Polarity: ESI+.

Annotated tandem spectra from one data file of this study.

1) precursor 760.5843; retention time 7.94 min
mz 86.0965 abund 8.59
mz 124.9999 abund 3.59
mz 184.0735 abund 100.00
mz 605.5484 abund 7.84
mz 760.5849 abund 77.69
C42H83NO8P+; most likely C42H82NO8P as [M+H]+. No structure assigned. Likely class: Glycerophospholipids.
Fragment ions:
  760.5849 C42H83NO8P+ precursor
  184.0735 C5H15NO4P+
  86.0965 C5H12N+

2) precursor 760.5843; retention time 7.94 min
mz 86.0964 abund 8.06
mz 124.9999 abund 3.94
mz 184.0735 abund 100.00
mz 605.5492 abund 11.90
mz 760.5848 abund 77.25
C42H83NO8P+; most likely C42H82NO8P as [M+H]+. No structure assigned. Likely class: Glycerophospholipids.
Fragment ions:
  760.5848 C42H83NO8P+ precursor
  605.5492 C39H73O4+ loss of C3H10NO4P
  184.0735 C5H15NO4P+
  86.0964 C5H12N+

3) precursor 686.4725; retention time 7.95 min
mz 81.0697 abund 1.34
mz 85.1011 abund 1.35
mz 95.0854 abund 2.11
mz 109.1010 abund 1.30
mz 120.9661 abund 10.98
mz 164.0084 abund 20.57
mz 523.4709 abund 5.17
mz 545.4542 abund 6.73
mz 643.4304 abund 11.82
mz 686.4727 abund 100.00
C35H70NNaO8P+; most likely C35H70NO8P as [M+Na]+. No structure assigned. Likely class: Glycerophospholipids.
Fragment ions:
  686.4727 C35H70NNaO8P+ precursor
  643.4304 C33H65NaO8P+ loss of C2H5N
  545.4542 C33H62NaO4+ loss of C2H8NO4P
  164.0084 C2H8NNaO4P+
  109.1010 C8H13+
  95.0854 C7H11+
  85.1011 C6H13+
  81.0697 C6H9+

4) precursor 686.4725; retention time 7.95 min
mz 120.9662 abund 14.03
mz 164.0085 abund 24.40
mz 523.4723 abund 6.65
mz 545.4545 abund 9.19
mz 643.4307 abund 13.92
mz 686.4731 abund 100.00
C35H70NNaO8P+; most likely C35H70NO8P as [M+Na]+. No structure assigned. Likely class: Glycerophospholipids.
Fragment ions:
  686.4731 C35H70NNaO8P+ precursor
  643.4307 C33H65NaO8P+ loss of C2H5N
  545.4545 C33H62NaO4+ loss of C2H8NO4P
  523.4723 C33H63O4+ loss of C2H7NNaO4P
  164.0085 C2H8NNaO4P+

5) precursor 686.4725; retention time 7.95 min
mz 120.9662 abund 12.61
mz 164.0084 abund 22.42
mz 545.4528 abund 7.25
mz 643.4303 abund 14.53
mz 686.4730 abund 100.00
C35H70NNaO8P+; most likely C35H70NO8P as [M+Na]+. No structure assigned. Likely class: Glycerophospholipids.
Fragment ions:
  686.4730 C35H70NNaO8P+ precursor
  643.4303 C33H65NaO8P+ loss of C2H5N
  545.4528 C33H62NaO4+ loss of C2H8NO4P
  164.0084 C2H8NNaO4P+

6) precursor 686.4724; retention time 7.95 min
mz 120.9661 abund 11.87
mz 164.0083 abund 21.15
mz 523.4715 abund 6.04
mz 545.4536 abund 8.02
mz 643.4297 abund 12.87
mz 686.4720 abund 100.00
C35H70NNaO8P+; most likely C35H70NO8P as [M+Na]+. No structure assigned. Likely class: Glycerophospholipids.
Fragment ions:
  686.4720 C35H70NNaO8P+ precursor
  643.4297 C33H65NaO8P+ loss of C2H5N
  545.4536 C33H62NaO4+ loss of C2H8NO4P
  523.4715 C33H63O4+ loss of C2H7NNaO4P
  164.0083 C2H8NNaO4P+

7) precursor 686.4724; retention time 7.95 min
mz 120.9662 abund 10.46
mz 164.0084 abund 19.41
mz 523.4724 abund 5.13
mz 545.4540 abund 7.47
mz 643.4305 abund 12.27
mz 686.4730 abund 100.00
C35H70NNaO8P+; most likely C35H70NO8P as [M+Na]+. No structure assigned. Likely class: Glycerophospholipids.
Fragment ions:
  686.4730 C35H70NNaO8P+ precursor
  643.4305 C33H65NaO8P+ loss of C2H5N
  545.4540 C33H62NaO4+ loss of C2H8NO4P
  523.4724 C33H63O4+ loss of C2H7NNaO4P
  164.0084 C2H8NNaO4P+

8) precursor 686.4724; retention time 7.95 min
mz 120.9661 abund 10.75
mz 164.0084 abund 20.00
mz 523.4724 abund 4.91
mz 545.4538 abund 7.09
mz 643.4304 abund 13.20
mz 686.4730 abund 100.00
C35H70NNaO8P+; most likely C35H70NO8P as [M+Na]+. No structure assigned. Likely class: Glycerophospholipids.
Fragment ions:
  686.4730 C35H70NNaO8P+ precursor
  643.4304 C33H65NaO8P+ loss of C2H5N
  545.4538 C33H62NaO4+ loss of C2H8NO4P
  523.4724 C33H63O4+ loss of C2H7NNaO4P
  164.0084 C2H8NNaO4P+

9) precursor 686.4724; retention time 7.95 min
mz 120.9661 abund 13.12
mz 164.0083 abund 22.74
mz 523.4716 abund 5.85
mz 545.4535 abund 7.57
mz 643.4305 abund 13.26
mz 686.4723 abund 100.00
C35H70NNaO8P+; most likely C35H70NO8P as [M+Na]+. No structure assigned. Likely class: Glycerophospholipids.
Fragment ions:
  686.4723 C35H70NNaO8P+ precursor
  643.4305 C33H65NaO8P+ loss of C2H5N
  545.4535 C33H62NaO4+ loss of C2H8NO4P
  523.4716 C33H63O4+ loss of C2H7NNaO4P
  164.0083 C2H8NNaO4P+

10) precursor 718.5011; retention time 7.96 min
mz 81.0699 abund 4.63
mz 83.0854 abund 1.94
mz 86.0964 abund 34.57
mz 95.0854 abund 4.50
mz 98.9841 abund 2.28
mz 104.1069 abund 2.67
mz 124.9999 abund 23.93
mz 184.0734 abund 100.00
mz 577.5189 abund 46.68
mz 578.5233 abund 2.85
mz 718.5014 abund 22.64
C38H73NO9P+; most likely C38H74NO10P as [M+H-H2O]+. No structure assigned. Likely class: Glycerophospholipids.
Fragment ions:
  718.5014 C38H73NO9P+ precursor
  577.5189 C37H69O4+ loss of CH4NO5P
  184.0734 C5H15NO4P+
  124.9999 C2H6O4P+
  95.0854 C7H11+
  86.0964 C5H12N+
  81.0699 C6H9+

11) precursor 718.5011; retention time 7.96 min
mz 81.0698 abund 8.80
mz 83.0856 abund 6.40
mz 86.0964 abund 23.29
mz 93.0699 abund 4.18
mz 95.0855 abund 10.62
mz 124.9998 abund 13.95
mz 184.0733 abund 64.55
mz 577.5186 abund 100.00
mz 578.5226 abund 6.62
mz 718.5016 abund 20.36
C38H73NO9P+; most likely C38H74NO10P as [M+H-H2O]+. No structure assigned. Likely class: Glycerophospholipids.
Fragment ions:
  718.5016 C38H73NO9P+ precursor
  577.5186 C37H69O4+ loss of CH4NO5P
  184.0733 C5H15NO4P+
  124.9998 C2H6O4P+
  95.0855 C7H11+
  93.0699 C7H9+
  86.0964 C5H12N+
  83.0856 C6H11+
  81.0698 C6H9+

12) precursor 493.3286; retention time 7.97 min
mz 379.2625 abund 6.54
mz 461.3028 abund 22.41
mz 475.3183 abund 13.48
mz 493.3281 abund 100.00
Ion formula C30H46NaO4+; adduct and structure open.
Fragment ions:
  493.3281 C30H46NaO4+ precursor
  475.3183 C30H44NaO3+ loss of H2O
  461.3028 C29H42NaO3+ loss of CH4O
  379.2625 C26H35O2+ loss of C4H11NaO2

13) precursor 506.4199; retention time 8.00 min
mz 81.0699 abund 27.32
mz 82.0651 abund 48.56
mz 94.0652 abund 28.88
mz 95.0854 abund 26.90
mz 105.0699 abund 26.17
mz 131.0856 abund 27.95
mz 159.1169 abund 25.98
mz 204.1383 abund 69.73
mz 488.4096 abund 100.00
Best ion formula, uncertain: C31H56NO4+.
Fragment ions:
  488.4096 C31H54NO3+ loss of H2O
  204.1383 C13H18NO+
  159.1169 C12H15+
  131.0856 C10H11+
  105.0699 C8H9+
  95.0854 C7H11+
  94.0652 C6H8N+
  82.0651 C5H8N+
  81.0699 C6H9+

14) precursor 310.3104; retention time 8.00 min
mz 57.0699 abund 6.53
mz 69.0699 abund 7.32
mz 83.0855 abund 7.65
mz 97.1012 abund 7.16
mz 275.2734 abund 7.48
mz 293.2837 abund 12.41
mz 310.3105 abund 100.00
Ion formula C20H40NO+; adduct and structure open.
Fragment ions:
  310.3105 C20H40NO+ precursor
  293.2837 C20H37O+ loss of NH3
  275.2734 C20H35+ loss of H2O + NH3
  97.1012 C7H13+
  83.0855 C6H11+
  69.0699 C5H9+
  57.0699 C4H9+

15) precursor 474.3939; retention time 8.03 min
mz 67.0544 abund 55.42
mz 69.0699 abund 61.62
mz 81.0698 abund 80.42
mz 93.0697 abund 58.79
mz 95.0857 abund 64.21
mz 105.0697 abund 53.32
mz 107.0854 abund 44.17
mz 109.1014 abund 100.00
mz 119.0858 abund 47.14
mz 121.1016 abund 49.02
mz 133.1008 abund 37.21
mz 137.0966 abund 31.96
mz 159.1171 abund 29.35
Ion formula C30H52NO3+; adduct and structure open.
Fragment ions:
  159.1171 C12H15+
  137.0966 C9H13O+
  133.1008 C10H13+
  121.1016 C9H13+
  119.0858 C9H11+
  109.1014 C8H13+
  107.0854 C8H11+
  105.0697 C8H9+
  95.0857 C7H11+
  93.0697 C7H9+
  81.0698 C6H9+
  69.0699 C5H9+
  67.0544 C5H7+

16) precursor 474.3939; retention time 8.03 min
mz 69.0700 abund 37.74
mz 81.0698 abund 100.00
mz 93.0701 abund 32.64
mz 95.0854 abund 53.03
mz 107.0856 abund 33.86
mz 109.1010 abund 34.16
Ion formula C30H52NO3+; adduct and structure open.
Fragment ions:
  109.1010 C8H13+
  107.0856 C8H11+
  95.0854 C7H11+
  93.0701 C7H9+
  81.0698 C6H9+
  69.0700 C5H9+

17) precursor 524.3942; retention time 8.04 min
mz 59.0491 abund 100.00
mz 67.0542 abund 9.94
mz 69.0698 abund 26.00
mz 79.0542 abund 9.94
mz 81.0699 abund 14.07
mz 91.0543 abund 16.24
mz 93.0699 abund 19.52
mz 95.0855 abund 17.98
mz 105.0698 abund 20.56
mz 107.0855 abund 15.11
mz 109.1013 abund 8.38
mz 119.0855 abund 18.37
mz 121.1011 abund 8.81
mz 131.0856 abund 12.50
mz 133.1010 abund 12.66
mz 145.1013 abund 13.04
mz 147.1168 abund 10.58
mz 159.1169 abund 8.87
Ion formula C30H54NO6+; adduct and structure open.
Fragment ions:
  159.1169 C12H15+
  147.1168 C11H15+
  145.1013 C11H13+
  133.1010 C10H13+
  131.0856 C10H11+
  121.1011 C9H13+
  119.0855 C9H11+
  109.1013 C8H13+
  107.0855 C8H11+
  105.0698 C8H9+
  95.0855 C7H11+
  93.0699 C7H9+
  91.0543 C7H7+
  81.0699 C6H9+
  79.0542 C6H7+
  69.0698 C5H9+
  67.0542 C5H7+
  59.0491 C3H7O+

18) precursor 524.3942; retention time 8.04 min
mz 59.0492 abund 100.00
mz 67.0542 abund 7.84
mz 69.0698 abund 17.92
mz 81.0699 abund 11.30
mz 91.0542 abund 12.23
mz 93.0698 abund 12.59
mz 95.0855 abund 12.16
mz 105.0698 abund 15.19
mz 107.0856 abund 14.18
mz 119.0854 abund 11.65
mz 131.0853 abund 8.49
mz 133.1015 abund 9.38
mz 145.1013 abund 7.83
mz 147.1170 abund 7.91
Ion formula C30H54NO6+; adduct and structure open.
Fragment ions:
  147.1170 C11H15+
  145.1013 C11H13+
  133.1015 C10H13+
  131.0853 C10H11+
  119.0854 C9H11+
  107.0856 C8H11+
  105.0698 C8H9+
  95.0855 C7H11+
  93.0698 C7H9+
  91.0542 C7H7+
  81.0699 C6H9+
  69.0698 C5H9+
  67.0542 C5H7+
  59.0492 C3H7O+

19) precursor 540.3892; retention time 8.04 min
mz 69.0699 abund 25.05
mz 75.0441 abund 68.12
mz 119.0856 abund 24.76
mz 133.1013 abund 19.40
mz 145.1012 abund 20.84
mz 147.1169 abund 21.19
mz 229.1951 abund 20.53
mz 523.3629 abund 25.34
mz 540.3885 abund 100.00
Best ion formula, uncertain: C30H54NO7+.
Fragment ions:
  540.3885 C30H54NO7+ precursor
  523.3629 C30H51O7+ loss of NH3
  229.1951 C17H25+
  147.1169 C11H15+
  145.1012 C11H13+
  133.1013 C10H13+
  119.0856 C9H11+
  75.0441 C3H7O2+
  69.0699 C5H9+

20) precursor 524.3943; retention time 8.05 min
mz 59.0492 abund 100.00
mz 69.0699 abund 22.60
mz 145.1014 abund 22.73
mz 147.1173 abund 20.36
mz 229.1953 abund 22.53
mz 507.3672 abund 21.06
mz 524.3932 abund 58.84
Ion formula C30H54NO6+; adduct and structure open.
Fragment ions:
  524.3932 C30H54NO6+ precursor
  507.3672 C30H51O6+ loss of NH3
  229.1953 C17H25+
  147.1173 C11H15+
  145.1014 C11H13+
  69.0699 C5H9+
  59.0492 C3H7O+

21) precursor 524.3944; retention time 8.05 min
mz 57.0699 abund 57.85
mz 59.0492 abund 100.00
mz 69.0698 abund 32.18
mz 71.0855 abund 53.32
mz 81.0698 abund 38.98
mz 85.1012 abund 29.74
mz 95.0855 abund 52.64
Best ion formula, uncertain: C30H54NO6+.
Fragment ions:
  95.0855 C7H11+
  85.1012 C6H13+
  81.0698 C6H9+
  71.0855 C5H11+
  69.0698 C5H9+
  59.0492 C3H7O+
  57.0699 C4H9+

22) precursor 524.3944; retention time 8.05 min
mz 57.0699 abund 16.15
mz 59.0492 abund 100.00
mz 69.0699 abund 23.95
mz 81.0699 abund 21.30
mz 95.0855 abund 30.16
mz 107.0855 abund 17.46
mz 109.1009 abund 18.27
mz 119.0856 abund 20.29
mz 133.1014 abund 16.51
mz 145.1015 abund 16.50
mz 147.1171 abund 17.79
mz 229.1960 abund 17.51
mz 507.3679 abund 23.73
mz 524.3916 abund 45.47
Ion formula C30H54NO6+; adduct and structure open.
Fragment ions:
  524.3916 C30H54NO6+ precursor
  507.3679 C30H51O6+ loss of NH3
  229.1960 C17H25+
  147.1171 C11H15+
  145.1015 C11H13+
  133.1014 C10H13+
  119.0856 C9H11+
  109.1009 C8H13+
  107.0855 C8H11+
  95.0855 C7H11+
  81.0699 C6H9+
  69.0699 C5H9+
  59.0492 C3H7O+
  57.0699 C4H9+
